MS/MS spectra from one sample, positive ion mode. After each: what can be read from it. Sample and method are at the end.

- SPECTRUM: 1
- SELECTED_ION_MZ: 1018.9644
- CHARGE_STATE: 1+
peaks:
577.519, 29 C37H69O4+
605.548, 81 C39H73O4+
633.582, 46 C41H77O4+
661.612, 154 C43H81O4+
689.643, 45 C45H85O4+
717.671, 84 C47H89O4+
719.692, 180 C47H91O4+
745.703, 40 C49H93O4+
1018.969, 1000 precursor
ID: Ion formula probably C65H128NO6+. RT = 12.2 min

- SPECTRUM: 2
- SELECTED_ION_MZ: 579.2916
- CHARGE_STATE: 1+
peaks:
301.140, 1000 C16H22NaO4+
579.292, 238 precursor
ID: Composition C32H44NaO8+; not identified further. Confidence 0.91. RT = 11.1 min

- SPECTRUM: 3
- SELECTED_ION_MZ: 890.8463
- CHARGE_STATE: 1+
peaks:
565.553, 26
577.510, 26
589.556, 132
591.572, 602 C39H75O3+
593.586, 315
603.536, 113
617.586, 344 C41H77O3+
619.604, 56
645.615, 55
873.828, 66
873.877, 34
890.841, 1000
ID: Level 3: C57H108O5 | [M+NH4]+ | TG O-54:2 or isomer. Sum composition; the individual chains are not resolved. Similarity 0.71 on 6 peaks. RT = 11.2 min

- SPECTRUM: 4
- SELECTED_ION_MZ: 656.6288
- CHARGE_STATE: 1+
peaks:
203.175, 45
219.220, 92
309.041, 93
369.351, 1000 C27H45+
411.345, 43
439.386, 52
591.358, 104
591.395, 60
621.411, 53
ID: Lipid: CE 17:0 (C44H78O2, [M+NH4]+). RT = 11.2 min

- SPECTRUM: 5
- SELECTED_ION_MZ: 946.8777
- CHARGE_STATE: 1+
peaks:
369.355, 11
561.493, 10
575.502, 73 C37H67O4+
577.518, 38 C37H69O4+
578.519, 7
603.527, 24
603.552, 11 C36H75O6+
605.527, 7
605.556, 11
645.575, 27
647.589, 93
649.602, 140
659.575, 8
673.612, 122 C44H81O4+
675.634, 20
687.618, 9
929.815, 8
946.873, 1000 precursor
ID: Composition C60H116NO6+; not identified further. Class: Glycerolipids. Confidence 1.00. RT = 11.2 min

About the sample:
Study design: Lipidomics of HuH-7_Lok liver cells with stable overexpression of NAFLD-associated genes (TM6SF2 wild type and E167K variant) or antisense knockdown, grown in delipidated serum medium and loaded with oleic acid. The design compares variant and wild-type overexpression with vector controls, and knockdown with scrambled controls.
Method: positive mode QTOF
Run type: pooled QC
Dataset: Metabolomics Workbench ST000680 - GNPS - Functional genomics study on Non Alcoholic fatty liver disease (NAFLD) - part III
Keywords: Metabolomics Workbench, ST000680, MS analysis
